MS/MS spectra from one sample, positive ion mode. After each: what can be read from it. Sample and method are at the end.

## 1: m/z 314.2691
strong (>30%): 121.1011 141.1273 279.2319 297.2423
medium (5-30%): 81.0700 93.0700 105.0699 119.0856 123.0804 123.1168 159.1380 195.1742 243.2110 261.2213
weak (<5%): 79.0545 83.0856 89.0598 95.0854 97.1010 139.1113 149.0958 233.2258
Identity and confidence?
Ion formula C18H36NO3+; adduct and structure open. Estimated probability 0.99. RT = 5.7 min.
Peaks:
- 297.2423: C18H33O3+
- 279.2319: C18H31O2+
- 261.2213: C18H29O+
- 243.2110: C18H27+
- 195.1742: C13H23O+
- 159.1380: C9H19O2+
- 141.1273: C9H17O+
- 123.1168: C9H15+
- 123.0804: C8H11O+
- 121.1011: C9H13+
- 119.0856: C9H11+
- 105.0699: C8H9+
- 93.0700: C7H9+
- 81.0700: C6H9+

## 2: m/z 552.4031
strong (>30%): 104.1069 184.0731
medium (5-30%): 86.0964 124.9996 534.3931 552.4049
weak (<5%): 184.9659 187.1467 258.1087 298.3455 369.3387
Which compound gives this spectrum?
[M+H]+ of LPC 20:0, C28H58NO7P (rule-based lipid annotation). RT = 5.7 min.
Peaks:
- 552.4049: precursor
- 534.3931: C28H57NO6P+
- 184.0731: C5H15NO4P+
- 124.9996: C2H6O4P+
- 104.1069: C5H14NO+
- 86.0964: C5H12N+

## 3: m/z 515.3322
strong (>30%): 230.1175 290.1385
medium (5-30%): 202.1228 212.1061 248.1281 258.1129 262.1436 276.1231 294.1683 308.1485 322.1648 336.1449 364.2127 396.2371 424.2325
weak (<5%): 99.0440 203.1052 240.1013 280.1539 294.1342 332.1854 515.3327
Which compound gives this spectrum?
No annotation. RT = 5.8 min

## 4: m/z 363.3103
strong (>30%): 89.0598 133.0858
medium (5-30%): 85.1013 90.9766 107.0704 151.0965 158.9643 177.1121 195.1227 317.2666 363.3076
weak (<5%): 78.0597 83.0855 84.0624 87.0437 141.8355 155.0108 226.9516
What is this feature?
Ion formula C20H43O5+; adduct and structure open. Likely class: Organooxygen compounds. Estimated probability 1.00. RT = 5.9 min.
Peaks:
- 363.3076: precursor
- 195.1227: C8H19O5+
- 151.0965: C6H15O4+
- 107.0704: C4H11O3+
- 85.1013: C6H13+

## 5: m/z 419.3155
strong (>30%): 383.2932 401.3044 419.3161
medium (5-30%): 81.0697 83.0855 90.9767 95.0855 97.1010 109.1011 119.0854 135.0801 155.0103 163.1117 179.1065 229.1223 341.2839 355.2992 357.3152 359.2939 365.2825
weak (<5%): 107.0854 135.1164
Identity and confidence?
Ion formula C26H43O4+; adduct and structure open. Estimated probability 0.95. RT = 6.0 min.
Peaks:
- 419.3161: precursor
- 401.3044: C26H41O3+
- 383.2932: C26H39O2+
- 365.2825: C26H37O+
- 359.2939: C24H39O2+
- 357.3152: C25H41O+
- 355.2992: C25H39O+
- 341.2839: C24H37O+
- 229.1223: C15H17O2+
- 179.1065: C11H15O2+
- 163.1117: C11H15O+
- 135.1164: C10H15+
- 135.0801: C9H11O+
- 119.0854: C9H11+
- 109.1011: C8H13+
- 107.0854: C8H11+
- 97.1010: C7H13+
- 95.0855: C7H11+
- 83.0855: C6H11+
- 81.0697: C6H9+

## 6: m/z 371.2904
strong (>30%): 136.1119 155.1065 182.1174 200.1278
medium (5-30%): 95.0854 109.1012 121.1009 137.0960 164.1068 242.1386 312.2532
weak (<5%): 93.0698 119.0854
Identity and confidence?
Ion formula C20H39N2O4+; adduct and structure open. Likely class: Fatty Acyls. Estimated probability 1.00. RT = 6.0 min.
Peaks:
- 312.2532: C18H34NO3+
- 242.1386: C12H20NO4+
- 200.1278: C10H18NO3+
- 182.1174: C10H16NO2+
- 164.1068: C10H14NO+
- 155.1065: C9H15O2+
- 137.0960: C9H13O+
- 136.1119: C9H14N+
- 121.1009: C9H13+
- 119.0854: C9H11+
- 109.1012: C8H13+
- 95.0854: C7H11+

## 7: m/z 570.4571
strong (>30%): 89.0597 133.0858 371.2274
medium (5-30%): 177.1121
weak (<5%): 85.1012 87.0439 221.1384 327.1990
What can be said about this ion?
Ion C29H64NO9+, likely [M+NH4]+ of C29H60O9; structure open. Likely class: Organooxygen compounds. Estimated probability 0.96. RT = 6.0 min.
Chance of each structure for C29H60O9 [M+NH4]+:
- CCCCCCCCCCCC(C)OCCOCCOCCOCCOCCOCCOCCOCCO: 0.26
- CCCCCCCCCCCCCOCCOCCOCCOCCOCCOCCOCCOCCO: 0.14
- CCCCCCCCCCC(CC)OCCOCCOCCOCCOCCOCCOCCOCCO (in silico): 0.04
- CCCCCCC(CCCCCC)OCCOCCOCCOCCOCCOCCOCCOCCO (in silico): 0.03
- something else: 0.53
Peaks:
- 371.2274: C16H35O9+
- 177.1121: C8H17O4+
- 133.0858: C6H13O3+
- 89.0597: C4H9O2+

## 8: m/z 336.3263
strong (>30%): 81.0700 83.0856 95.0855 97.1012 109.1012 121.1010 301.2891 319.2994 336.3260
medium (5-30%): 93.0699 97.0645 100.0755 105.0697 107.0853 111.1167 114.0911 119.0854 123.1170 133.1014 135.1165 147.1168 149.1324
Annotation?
Ion C22H42NO+, likely [M+H]+ of C22H41NO; structure open. Estimated probability 0.95. RT = 6.1 min.
Peaks:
- 336.3260: precursor
- 319.2994: C22H39O+
- 301.2891: C22H37+
- 149.1324: C11H17+
- 147.1168: C11H15+
- 135.1165: C10H15+
- 133.1014: C10H13+
- 123.1170: C9H15+
- 121.1010: C9H13+
- 119.0854: C9H11+
- 114.0911: C6H12NO+
- 111.1167: C8H15+
- 109.1012: C8H13+
- 107.0853: C8H11+
- 105.0697: C8H9+
- 100.0755: C5H10NO+
- 97.1012: C7H13+
- 97.0645: C6H9O+
- 95.0855: C7H11+
- 93.0699: C7H9+
- 83.0856: C6H11+
- 81.0700: C6H9+

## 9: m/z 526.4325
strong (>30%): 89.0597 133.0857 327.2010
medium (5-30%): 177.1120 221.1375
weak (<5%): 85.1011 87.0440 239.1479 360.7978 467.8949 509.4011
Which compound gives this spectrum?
Ion C27H60NO8+, likely [M+NH4]+ of C27H56O8; structure open. Estimated probability 0.99. RT = 6.1 min.
Chance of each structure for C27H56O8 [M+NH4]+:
- CCCCCCCCCCCCCOCCOCCOCCOCCOCCOCCOCCO: 0.19
- CCCCCCCCCCCC(C)OCCOCCOCCOCCOCCOCCOCCO (in silico): 0.10
- something else: 0.71
Peaks:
- 327.2010: C14H31O8+
- 239.1479: C10H23O6+

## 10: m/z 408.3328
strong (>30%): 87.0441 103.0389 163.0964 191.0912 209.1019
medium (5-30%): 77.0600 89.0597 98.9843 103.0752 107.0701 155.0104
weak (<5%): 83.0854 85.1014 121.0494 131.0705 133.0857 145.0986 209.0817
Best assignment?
Ion C21H46NO6+, likely [M+NH4]+ of C21H42O6; structure open. Estimated probability 0.92. RT = 6.2 min.
Chance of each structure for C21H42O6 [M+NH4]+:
- 2-[2-[2-(2-tridecoxyethoxy)ethoxy]ethoxy]acetic acid, CCCCCCCCCCCCCOCCOCCOCCOCC(=O)O: 0.30
- something else: 0.70
Peaks:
- 209.1019: C8H17O6+
- 191.0912: C8H15O5+
- 163.0964: C7H15O4+
- 107.0701: C4H11O3+
- 103.0752: C5H11O2+
- 103.0389: C4H7O3+
- 87.0441: C4H7O2+
- 77.0600: C3H9O2+

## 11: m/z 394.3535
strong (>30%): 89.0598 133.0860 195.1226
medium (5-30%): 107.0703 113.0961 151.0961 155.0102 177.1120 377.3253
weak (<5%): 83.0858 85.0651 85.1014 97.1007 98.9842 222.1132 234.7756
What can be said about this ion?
Ion C21H48NO5+, likely [M+NH4]+ of C21H44O5; structure open. Estimated probability 0.97. RT = 6.2 min.
Chance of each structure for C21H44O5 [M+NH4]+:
- 2-[2-[2-(2-tridecoxyethoxy)ethoxy]ethoxy]ethanol, CCCCCCCCCCCCCOCCOCCOCCOCCO: 0.13
- 2-[2-[2-(2-tridecan-7-yloxyethoxy)ethoxy]ethoxy]ethanol, CCCCCCC(CCCCCC)OCCOCCOCCOCCO: 0.06
- CCCCCCCCCCCC(C)OCCOCCOCCOCCO (in silico): 0.04
- something else: 0.77
Peaks:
- 377.3253: C21H45O5+
- 195.1226: C8H19O5+
- 151.0961: C6H15O4+
- 113.0961: C7H13O+
- 107.0703: C4H11O3+
- 85.1014: C6H13+

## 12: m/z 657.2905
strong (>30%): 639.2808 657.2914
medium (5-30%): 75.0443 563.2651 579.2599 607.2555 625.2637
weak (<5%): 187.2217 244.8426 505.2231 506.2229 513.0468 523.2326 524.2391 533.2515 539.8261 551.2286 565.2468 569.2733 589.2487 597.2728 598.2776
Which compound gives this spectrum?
Ion C36H41N4O8+, likely [M+H]+ of C36H40N4O8; structure open. Estimated probability 0.93. RT = 6.2 min.
Peaks:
- 657.2914: precursor
- 639.2808: C36H39N4O7+
- 625.2637: C35H37N4O7+
- 607.2555: C35H35N4O6+
- 597.2728: C34H37N4O6+
- 579.2599: C34H35N4O5+
- 565.2468: C33H33N4O5+
- 551.2286: C32H31N4O5+
- 533.2515: C32H37O7+
- 524.2391: C28H34N3O7+
- 506.2229: C35H28N3O+
- 75.0443: C3H7O2+

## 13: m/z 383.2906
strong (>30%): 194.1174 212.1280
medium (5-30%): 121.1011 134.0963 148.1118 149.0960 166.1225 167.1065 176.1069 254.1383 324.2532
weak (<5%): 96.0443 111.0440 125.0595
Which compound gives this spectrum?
Level 3: related to the [M+NH4]+ ion of a known compound, CC(=O)OCCc1ccc(OCC(O)CNC(C)(C)C)cc1, with +C4H8 (+56.0626 Da). Ion C21H39N2O4+, neutral C21H35NO4. RT = 6.3 min.
Peaks:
- 324.2532: C19H34NO3+
- 212.1280: C11H18NO3+
- 194.1174: C11H16NO2+
- 176.1069: C11H14NO+
- 167.1065: C10H15O2+
- 166.1225: C10H16NO+
- 149.0960: C10H13O+
- 148.1118: C10H14N+
- 134.0963: C9H12N+
- 125.0595: C7H9O2+
- 121.1011: C9H13+
- 111.0440: C6H7O2+
- 96.0443: C5H6NO+

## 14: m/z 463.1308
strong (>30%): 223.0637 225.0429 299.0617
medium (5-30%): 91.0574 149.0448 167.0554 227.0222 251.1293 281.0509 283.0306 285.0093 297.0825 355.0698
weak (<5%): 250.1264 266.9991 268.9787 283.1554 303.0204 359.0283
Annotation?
Ion formula C23H22F3N2O3S+; adduct and structure open. Estimated probability 0.92. RT = 6.4 min.
Peaks:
- 359.0283: C17H9F2N2O3S+
- 299.0617: C16H9F2N2O2+
- 281.0509: C16H7F2N2O+
- 91.0574: C4H11S+

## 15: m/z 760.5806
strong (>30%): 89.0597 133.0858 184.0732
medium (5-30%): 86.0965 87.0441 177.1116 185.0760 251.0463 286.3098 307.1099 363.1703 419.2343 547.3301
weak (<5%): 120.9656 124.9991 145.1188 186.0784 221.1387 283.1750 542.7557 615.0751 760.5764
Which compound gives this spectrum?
[M+H]+ of PC 34:1, C42H82NO8P (rule-based lipid annotation). RT = 6.4 min.
Peaks:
- 760.5764: precursor
- 363.1703: C20H28O4P+
- 307.1099: C16H20O4P+
- 286.3098: C18H40NO+
- 251.0463: C12H12O4P+
- 184.0732: C5H15NO4P+
- 124.9991: C2H6O4P+
- 87.0441: C4H7O2+
- 86.0965: C5H12N+

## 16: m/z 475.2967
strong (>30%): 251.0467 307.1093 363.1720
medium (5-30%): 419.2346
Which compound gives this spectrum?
Ion C28H44O4P+, likely [M+H]+ of C28H43O4P; structure open. Likely class: Organic phosphoric acids and derivatives. Estimated probability 0.99. RT = 6.4 min.
Chance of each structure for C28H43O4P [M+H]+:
- bis(2,4-ditert-butylphenyl) hydrogen phosphate, CC(C)(C)c1ccc(OP(=O)(O)Oc2ccc(C(C)(C)C)cc2C(C)(C)C)c(C(C)(C)C)c1: 0.41
- something else: 0.59
Peaks:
- 419.2346: C24H36O4P+
- 363.1720: C20H28O4P+
- 307.1093: C16H20O4P+
- 251.0467: C12H12O4P+

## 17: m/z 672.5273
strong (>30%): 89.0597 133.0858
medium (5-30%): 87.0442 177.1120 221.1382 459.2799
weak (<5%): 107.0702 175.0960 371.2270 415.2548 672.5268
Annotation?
Ion C34H74NO11+, likely [M+NH4]+ of C34H70O11; structure open. Estimated probability 0.92. RT = 6.5 min.
Chance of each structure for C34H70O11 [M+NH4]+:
- CCCCCCCCCCCCCCOCCOCCOCCOCCOCCOCCOCCOCCOCCOCCO: 0.28
- CCCCCCCCCCCCC(C)OCCOCCOCCOCCOCCOCCOCCOCCOCCOCCO (in silico): 0.05
- something else: 0.67
Peaks:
- 672.5268: precursor
- 459.2799: C20H43O11+
- 221.1382: C10H21O5+
- 177.1120: C8H17O4+
- 133.0858: C6H13O3+
- 89.0597: C4H9O2+
- 87.0442: C4H7O2+

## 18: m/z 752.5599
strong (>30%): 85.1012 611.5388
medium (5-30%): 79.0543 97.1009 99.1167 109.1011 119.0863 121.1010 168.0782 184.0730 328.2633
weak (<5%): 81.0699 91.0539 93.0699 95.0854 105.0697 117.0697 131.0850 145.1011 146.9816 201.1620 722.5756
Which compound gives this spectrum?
Ion formula C43H79NO7P+; adduct and structure open. Estimated probability 0.99. RT = 7.0 min.
Peaks:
- 611.5388: C41H71O3+
- 328.2633: C22H34NO+
- 184.0730: C5H15NO4P+
- 168.0782: C5H15NO3P+
- 145.1011: C11H13+
- 121.1010: C9H13+
- 119.0863: C9H11+
- 117.0697: C9H9+
- 109.1011: C8H13+
- 99.1167: C7H15+
- 97.1009: C7H13+
- 95.0854: C7H11+
- 93.0699: C7H9+
- 91.0539: C7H7+
- 85.1012: C6H13+
- 81.0699: C6H9+
- 79.0543: C6H7+

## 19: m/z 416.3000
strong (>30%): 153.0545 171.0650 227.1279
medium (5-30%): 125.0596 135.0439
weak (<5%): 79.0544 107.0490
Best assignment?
Ion formula C22H42NO6+; adduct and structure open. Likely class: Carboxylic acids and derivatives. Estimated probability 0.94. RT = 7.2 min.
Peaks:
- 227.1279: C12H19O4+
- 171.0650: C8H11O4+
- 153.0545: C8H9O3+
- 135.0439: C8H7O2+
- 125.0596: C7H9O2+

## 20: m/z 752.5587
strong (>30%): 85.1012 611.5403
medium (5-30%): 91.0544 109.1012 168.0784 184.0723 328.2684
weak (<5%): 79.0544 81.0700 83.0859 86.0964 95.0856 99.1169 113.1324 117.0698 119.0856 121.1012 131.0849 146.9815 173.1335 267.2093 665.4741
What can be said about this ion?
Ion formula C43H79NO7P+; adduct and structure open. Likely class: Glycerophospholipids. Estimated probability 0.99. RT = 7.5 min.
Peaks:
- 611.5403: C41H71O3+
- 184.0723: C5H15NO4P+
- 168.0784: C5H15NO3P+
- 131.0849: C10H11+
- 121.1012: C9H13+
- 109.1012: C8H13+
- 99.1169: C7H15+
- 91.0544: C7H7+
- 85.1012: C6H13+
- 83.0859: C6H11+
- 81.0700: C6H9+

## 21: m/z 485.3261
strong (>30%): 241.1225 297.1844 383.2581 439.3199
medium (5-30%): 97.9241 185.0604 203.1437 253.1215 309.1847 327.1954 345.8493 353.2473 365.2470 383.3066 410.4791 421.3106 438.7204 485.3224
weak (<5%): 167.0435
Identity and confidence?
Ion C30H45O5+, likely [M+H]+ of C30H44O5; structure open. Estimated probability 0.96. RT = 7.6 min.
Peaks:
- 485.3224: precursor
- 439.3199: C29H43O3+
- 421.3106: C29H41O2+
- 383.2581: C25H35O3+
- 365.2470: C25H33O2+
- 353.2473: C24H33O2+
- 327.1954: C21H27O3+
- 309.1847: C21H25O2+
- 297.1844: C20H25O2+
- 253.1215: C17H17O2+
- 241.1225: C16H17O2+
- 203.1437: C14H19O+
- 185.0604: C12H9O2+

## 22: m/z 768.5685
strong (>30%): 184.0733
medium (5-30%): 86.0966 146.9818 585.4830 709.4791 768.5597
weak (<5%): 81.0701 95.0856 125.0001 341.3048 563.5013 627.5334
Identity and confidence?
Unknown. RT = 7.7 min

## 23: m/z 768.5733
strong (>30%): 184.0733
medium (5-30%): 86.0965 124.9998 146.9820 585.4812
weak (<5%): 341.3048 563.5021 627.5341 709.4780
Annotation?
Unknown. RT = 7.8 min

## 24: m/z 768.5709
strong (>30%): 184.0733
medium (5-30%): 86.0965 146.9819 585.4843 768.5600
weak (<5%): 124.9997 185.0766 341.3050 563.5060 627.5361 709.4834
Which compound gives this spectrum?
No confident match or formula. RT = 7.8 min

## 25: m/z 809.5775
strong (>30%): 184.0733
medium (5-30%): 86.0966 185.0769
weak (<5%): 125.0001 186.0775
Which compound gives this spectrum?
Unassigned. RT = 7.9 min

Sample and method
Source: Tunicata
MS platform: Q Exactive
Preparation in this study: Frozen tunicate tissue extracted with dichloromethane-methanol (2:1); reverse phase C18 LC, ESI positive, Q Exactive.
Sample metadata: strain: Didemnum sp 006 RSA SPN Brightorangecrust; material: tunicate tissue; extract: dichloromethane-methanol (2:1); method: C18 reverse phase, ESI positive, Q Exactive
Title: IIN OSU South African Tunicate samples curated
